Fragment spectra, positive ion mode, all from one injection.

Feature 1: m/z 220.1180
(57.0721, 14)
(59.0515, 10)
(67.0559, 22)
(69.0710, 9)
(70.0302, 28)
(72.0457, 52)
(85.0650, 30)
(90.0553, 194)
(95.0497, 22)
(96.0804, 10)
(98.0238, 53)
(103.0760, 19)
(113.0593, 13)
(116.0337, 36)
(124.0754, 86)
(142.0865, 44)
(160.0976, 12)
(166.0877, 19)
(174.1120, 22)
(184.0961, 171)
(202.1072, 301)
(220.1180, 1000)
Assigned ions: 202.1072 C9H16NO4+, 90.0553 C3H8NO2+. Level 2: pantothenic acid | C9H17NO5 | [M+H]+ | CC(C)(CO)C(O)C(=O)NCCC(=O)O. Compound class: Organic oxygen compounds / Organooxygen compounds. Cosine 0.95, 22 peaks. Observed at 0.3 min.

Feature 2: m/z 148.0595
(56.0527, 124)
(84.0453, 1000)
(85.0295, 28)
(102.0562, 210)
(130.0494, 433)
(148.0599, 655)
Fragment formulas: 130.0494 C5H8NO3+, 102.0562 C4H8NO2+, 85.0295 C4H5O2+, 84.0453 C4H6NO+. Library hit: glutamic acid; C5H9NO4; [M+H]+; NC(CCC(=O)O)C(=O)O. (Organic acids and derivatives / Carboxylic acids and derivatives). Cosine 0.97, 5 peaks. Observed at 0.5 min.

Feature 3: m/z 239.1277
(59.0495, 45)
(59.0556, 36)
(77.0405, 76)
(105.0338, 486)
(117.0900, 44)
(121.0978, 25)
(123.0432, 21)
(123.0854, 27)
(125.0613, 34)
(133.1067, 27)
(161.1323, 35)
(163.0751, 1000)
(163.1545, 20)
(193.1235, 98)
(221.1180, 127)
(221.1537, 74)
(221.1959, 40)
Peaks explained: 221.1180 C13H17O3+, 163.0751 C10H11O2+, 105.0338 C7H5O+. C13H19O4+; most likely C13H18O4 as [M+H]+. No structure assigned. Class: Benzene and substituted derivatives. Observed at 0.6 min.
Possible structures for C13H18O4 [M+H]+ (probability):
  1-(2-hydroxypropoxy)propan-2-yl benzoate, CC(O)COCC(C)OC(=O)c1ccccc1, p=0.17
  1-(1-hydroxypropan-2-yloxy)propan-2-yl benzoate, CC(CO)OCC(C)OC(=O)c1ccccc1, p=0.05
  2-(2-hydroxypropoxy)propyl benzoate, CC(O)COC(C)COC(=O)c1ccccc1, p=0.03
  3-(3-hydroxypropoxy)propyl benzoate, O=C(OCCCOCCCO)c1ccccc1, p=0.03
  not listed, p=0.72

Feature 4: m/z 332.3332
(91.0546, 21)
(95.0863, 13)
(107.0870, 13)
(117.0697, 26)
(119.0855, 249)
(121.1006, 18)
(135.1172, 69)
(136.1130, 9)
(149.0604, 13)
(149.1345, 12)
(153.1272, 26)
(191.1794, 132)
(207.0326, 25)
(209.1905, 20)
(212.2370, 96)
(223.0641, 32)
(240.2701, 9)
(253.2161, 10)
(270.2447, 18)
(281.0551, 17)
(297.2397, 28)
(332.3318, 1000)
Fragments: 191.1794 C14H23+, 119.0855 C9H11+. The ion is C23H42N+. Observed at 0.9 min.

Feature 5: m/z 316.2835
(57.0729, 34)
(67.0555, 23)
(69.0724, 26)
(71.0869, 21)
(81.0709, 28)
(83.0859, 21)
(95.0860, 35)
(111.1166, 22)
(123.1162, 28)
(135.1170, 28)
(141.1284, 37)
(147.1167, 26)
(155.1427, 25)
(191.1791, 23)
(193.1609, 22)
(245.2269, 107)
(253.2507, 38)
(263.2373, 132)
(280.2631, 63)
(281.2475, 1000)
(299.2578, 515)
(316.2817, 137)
The ion is C18H38NO3+. Class: Fatty Acyls. Observed at 1.1 min.

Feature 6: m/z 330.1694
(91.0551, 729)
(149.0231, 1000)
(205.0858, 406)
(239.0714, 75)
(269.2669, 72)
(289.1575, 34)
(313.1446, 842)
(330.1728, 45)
Benzyl butyl phthalate, CCCCOC(=O)c1ccccc1C(=O)OCc1ccccc1 or a close isomer (C19H20O4, [M+NH4]+). Class: Benzene and substituted derivatives. Observed at 1.1 min.
Possible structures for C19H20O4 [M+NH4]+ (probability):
  Benzyl butyl phthalate, CCCCOC(=O)c1ccccc1C(=O)OCc1ccccc1, p=0.99
  not listed, p=0.01

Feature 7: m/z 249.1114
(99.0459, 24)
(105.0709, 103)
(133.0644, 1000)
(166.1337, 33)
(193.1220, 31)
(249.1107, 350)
Fragments: 133.0644 C9H9O+, 105.0709 C8H9+. The ion is C14H17O4+. Observed at 1.3 min.

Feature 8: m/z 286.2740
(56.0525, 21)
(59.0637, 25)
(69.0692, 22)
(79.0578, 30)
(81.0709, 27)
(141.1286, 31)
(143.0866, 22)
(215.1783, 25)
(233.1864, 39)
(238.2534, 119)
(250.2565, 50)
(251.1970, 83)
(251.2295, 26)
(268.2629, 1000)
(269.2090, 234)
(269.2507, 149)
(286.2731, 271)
Peaks explained: 268.2629 C17H34NO+, 238.2534 C16H32N+. C17H36NO2+; most likely C17H35NO2 as [M+H]+. No structure assigned. Observed at 1.4 min.

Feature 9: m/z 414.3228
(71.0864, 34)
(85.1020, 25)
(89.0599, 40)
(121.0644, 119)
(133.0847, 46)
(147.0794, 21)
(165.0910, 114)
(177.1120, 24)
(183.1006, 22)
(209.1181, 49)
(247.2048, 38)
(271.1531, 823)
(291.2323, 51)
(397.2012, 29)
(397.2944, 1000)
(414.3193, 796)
Assigned ions: 397.2944 C23H41O5+, 271.1531 C14H23O5+, 165.0910 C10H13O2+, 121.0644 C8H9O+. C23H44NO5+; most likely C23H40O5 as [M+NH4]+. No structure assigned. Observed at 1.5 min.
Possible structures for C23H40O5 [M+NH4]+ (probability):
  CCCCCCC(C)(C)c1ccc(OCCOCCOCCOCCO)cc1, p=0.30
  not listed, p=0.70

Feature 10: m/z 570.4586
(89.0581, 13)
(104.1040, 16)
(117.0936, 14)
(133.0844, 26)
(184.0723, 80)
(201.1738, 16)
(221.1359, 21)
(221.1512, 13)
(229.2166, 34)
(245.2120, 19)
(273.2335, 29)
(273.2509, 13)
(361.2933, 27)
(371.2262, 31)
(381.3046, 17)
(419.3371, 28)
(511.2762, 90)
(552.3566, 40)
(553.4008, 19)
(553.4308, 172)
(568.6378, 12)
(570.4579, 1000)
Unknown. Observed at 1.6 min.

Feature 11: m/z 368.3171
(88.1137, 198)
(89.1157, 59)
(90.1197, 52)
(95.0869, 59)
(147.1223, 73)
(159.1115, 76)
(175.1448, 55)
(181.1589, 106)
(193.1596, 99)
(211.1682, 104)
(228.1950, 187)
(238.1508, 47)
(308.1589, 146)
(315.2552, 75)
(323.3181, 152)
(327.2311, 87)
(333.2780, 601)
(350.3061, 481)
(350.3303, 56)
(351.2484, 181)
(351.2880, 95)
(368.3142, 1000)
Fragments: 350.3061 C22H40NO2+, 333.2780 C22H37O2+, 228.1950 C13H26NO2+, 181.1589 C12H21O+. The ion is C22H42NO3+. Observed at 1.7 min.

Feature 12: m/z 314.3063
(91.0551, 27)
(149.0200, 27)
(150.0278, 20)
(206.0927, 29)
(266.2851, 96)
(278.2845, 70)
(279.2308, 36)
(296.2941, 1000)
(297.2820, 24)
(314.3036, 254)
Assigned ions: 296.2941 C19H38NO+, 278.2845 C19H36N+, 266.2851 C18H36N+. C19H40NO2+; most likely C19H39NO2 as [M+H]+. No structure assigned. Observed at 1.9 min.

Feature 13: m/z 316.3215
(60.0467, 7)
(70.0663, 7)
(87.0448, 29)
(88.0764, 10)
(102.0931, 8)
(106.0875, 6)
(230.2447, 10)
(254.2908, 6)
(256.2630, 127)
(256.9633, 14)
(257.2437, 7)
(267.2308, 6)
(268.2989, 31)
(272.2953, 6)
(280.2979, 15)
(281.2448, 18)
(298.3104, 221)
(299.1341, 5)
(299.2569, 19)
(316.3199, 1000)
Main product ions: 298.3104 C19H40NO+, 268.2989 C18H38N+, 256.2630 C16H34NO+, 88.0764 C4H10NO+, 87.0448 C4H7O2+. C19H42NO2+; most likely C19H41NO2 as [M+H]+. No structure assigned. Observed at 2.0 min.

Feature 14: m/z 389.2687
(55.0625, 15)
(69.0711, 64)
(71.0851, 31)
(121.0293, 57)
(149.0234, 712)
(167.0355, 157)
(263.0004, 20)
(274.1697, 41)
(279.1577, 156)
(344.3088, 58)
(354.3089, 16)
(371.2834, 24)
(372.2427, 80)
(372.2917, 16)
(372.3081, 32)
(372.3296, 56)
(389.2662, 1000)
Main product ions: 279.1577 C16H23O4+, 149.0234 C8H5O3+, 121.0293 C7H5O2+, 69.0711 C5H9+. C24H37O4+; most likely C24H36O4 as [M+H]+. No structure assigned. Class: Benzene and substituted derivatives. Observed at 2.2 min.
Possible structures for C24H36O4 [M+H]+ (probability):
  4-O-(2-cyclohexylethyl) 1-O-octyl benzene-1,4-dicarboxylate, CCCCCCCCOC(=O)c1ccc(C(=O)OCCC2CCCCC2)cc1, p=0.10
  2-hexadec-15-enoxycarbonylbenzoic acid, C=CCCCCCCCCCCCCCCOC(=O)c1ccccc1C(=O)O, p=0.09
  2-O-(2-ethylcyclohexyl) 1-O-octyl benzene-1,2-dicarboxylate, CCCCCCCCOC(=O)c1ccccc1C(=O)OC1CCCCC1CC, p=0.08
  2-O-(2-cyclohexylethyl) 1-O-octyl benzene-1,2-dicarboxylate, CCCCCCCCOC(=O)c1ccccc1C(=O)OCCC1CCCCC1, p=0.03
  not listed, p=0.70

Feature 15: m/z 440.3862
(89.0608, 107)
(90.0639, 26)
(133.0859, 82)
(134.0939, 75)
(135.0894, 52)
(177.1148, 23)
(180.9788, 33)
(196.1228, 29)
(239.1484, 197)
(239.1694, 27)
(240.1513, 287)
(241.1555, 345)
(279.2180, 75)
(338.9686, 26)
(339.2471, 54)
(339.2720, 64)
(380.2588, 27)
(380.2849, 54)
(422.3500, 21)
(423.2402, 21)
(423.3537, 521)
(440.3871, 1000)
Unknown. Observed at 2.2 min.

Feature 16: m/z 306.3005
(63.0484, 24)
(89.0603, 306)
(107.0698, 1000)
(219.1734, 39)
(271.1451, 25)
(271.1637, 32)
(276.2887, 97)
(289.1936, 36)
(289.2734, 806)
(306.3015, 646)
Fragments: 289.2734 C17H37O3+, 107.0698 C4H11O3+. C17H40NO3+; most likely C17H36O3 as [M+NH4]+. No structure assigned. Class: Organooxygen compounds. Observed at 2.3 min.
Possible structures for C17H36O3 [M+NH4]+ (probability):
  2-(2-tridecoxyethoxy)ethanol, CCCCCCCCCCCCCOCCOCCO, p=0.44
  2-[2-(11-methyldodecoxy)ethoxy]ethanol, CC(C)CCCCCCCCCCOCCOCCO, p=0.03
  not listed, p=0.53

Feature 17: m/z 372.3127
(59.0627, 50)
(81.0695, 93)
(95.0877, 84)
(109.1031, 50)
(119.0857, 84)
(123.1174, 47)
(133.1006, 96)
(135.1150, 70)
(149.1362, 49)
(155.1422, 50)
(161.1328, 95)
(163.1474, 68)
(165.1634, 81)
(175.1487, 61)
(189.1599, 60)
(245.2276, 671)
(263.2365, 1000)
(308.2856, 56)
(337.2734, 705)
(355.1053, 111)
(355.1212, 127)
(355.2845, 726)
Assigned ions: 355.2845 C21H39O4+, 263.2365 C18H31O+. Lipid MG 18:2 (C21H38O4, [M+NH4]+); chains and positions are not fixed. Observed at 2.4 min.

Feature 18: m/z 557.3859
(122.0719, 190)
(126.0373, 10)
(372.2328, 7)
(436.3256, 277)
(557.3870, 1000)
Fragments: 436.3256 C26H46NO2S+, 122.0719 C6H8N3+. C32H53N4O2S+; most likely C32H53N4O2S as [M]+. No structure assigned. Class: Diazines. Observed at 2.7 min.
Possible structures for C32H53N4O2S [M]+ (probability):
  CCCCCCCCC=CCCCCCCCCCC(=O)OCCc1sc[n+](Cc2cnc(C)nc2N)c1C (in silico), p=0.12
  CCCCCCCCC=CCCCCCCCCCC(=O)Nc1nc(C)ncc1C[n+]1csc(CCO)c1C (in silico), p=0.08
  not listed, p=0.80

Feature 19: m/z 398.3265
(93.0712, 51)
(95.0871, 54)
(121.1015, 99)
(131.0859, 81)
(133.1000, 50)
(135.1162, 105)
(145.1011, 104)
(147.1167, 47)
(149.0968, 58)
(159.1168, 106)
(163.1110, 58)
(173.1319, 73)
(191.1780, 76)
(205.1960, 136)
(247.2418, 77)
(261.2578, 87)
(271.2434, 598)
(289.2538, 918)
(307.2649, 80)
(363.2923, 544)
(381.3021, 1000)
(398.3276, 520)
Main product ions: 381.3021 C23H41O4+, 289.2538 C20H33O+, 271.2434 C20H31+. The ion is C23H44NO4+. Class: Glycerolipids. Observed at 2.7 min.

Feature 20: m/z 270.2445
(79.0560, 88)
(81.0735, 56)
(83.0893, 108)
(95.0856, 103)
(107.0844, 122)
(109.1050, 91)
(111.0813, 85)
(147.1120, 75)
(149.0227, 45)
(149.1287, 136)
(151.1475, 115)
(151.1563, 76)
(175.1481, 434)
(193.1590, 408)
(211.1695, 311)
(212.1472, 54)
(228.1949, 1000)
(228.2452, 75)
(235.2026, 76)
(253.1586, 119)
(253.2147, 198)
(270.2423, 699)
Peaks explained: 228.1949 C13H26NO2+, 193.1590 C13H21O+, 175.1481 C13H19+. The ion is C16H32NO2+. Observed at 3.1 min.

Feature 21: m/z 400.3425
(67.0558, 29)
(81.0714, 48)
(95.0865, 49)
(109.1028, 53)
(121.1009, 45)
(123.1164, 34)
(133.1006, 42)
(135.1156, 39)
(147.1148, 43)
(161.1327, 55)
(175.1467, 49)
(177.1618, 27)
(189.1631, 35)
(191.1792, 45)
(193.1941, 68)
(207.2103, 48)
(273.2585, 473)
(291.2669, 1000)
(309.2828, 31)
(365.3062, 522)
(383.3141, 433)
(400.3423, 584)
Fragment formulas: 383.3141 C23H43O4+, 365.3062 C23H41O3+, 291.2669 C20H35O+, 273.2585 C20H33+. The ion is C23H46NO4+. Observed at 3.2 min.

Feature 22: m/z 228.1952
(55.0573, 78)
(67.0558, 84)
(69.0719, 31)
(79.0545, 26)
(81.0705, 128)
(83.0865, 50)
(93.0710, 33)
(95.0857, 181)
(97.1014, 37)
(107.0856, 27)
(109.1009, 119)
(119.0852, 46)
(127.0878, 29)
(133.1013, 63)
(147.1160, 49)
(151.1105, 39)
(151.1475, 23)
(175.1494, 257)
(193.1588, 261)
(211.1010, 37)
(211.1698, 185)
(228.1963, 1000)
Main product ions: 211.1698 C13H23O2+, 193.1588 C13H21O+, 175.1494 C13H19+, 95.0857 C7H11+. The ion is C13H26NO2+. Class: Fatty Acyls. Observed at 3.3 min.

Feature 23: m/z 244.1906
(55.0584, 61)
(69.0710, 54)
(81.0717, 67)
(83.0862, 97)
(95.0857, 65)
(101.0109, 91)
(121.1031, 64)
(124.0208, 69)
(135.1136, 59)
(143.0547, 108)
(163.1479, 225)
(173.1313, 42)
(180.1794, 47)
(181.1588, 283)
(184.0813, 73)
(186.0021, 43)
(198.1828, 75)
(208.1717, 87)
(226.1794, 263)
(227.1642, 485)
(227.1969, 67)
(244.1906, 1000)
Fragment formulas: 227.1642 C13H23O3+, 226.1794 C13H24NO2+, 181.1588 C12H21O+. The ion is C13H26NO3+. Observed at 3.3 min.
Possible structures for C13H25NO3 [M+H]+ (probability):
  13-amino-13-oxotridecanoic acid, NC(=O)CCCCCCCCCCCC(=O)O (in silico), p=0.11
  not listed, p=0.89

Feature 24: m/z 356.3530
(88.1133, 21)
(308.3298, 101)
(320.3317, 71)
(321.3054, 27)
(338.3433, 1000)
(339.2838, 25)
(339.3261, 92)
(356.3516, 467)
Assigned ions: 339.3261 C22H43O2+, 338.3433 C22H44NO+, 320.3317 C22H42N+, 308.3298 C21H42N+. C22H46NO2+; most likely C22H45NO2 as [M+H]+. No structure assigned. Observed at 3.5 min.

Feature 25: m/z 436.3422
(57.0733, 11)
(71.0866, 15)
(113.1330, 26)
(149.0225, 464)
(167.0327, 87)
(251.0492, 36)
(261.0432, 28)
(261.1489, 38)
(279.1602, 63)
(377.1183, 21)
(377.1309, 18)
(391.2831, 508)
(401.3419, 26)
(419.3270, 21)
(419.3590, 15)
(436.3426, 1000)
Peaks explained: 391.2831 C24H39O4+, 279.1602 C16H23O4+, 149.0225 C8H5O3+, 113.1330 C8H17+. C26H46NO4+; most likely C26H42O4 as [M+NH4]+. No structure assigned. Class: Benzene and substituted derivatives. Observed at 3.8 min.

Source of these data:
Sample origin: Homo sapiens
Material: HuH-7_Lok liver cell line cells
Treatment: BSA-oleate
Dose: 200 µM oleate for 24 h
Strain: HuH-7_Lok
Medium: delipidated serum DMEM
Genotype: PNPLA3 knockdown (shRNA)
Data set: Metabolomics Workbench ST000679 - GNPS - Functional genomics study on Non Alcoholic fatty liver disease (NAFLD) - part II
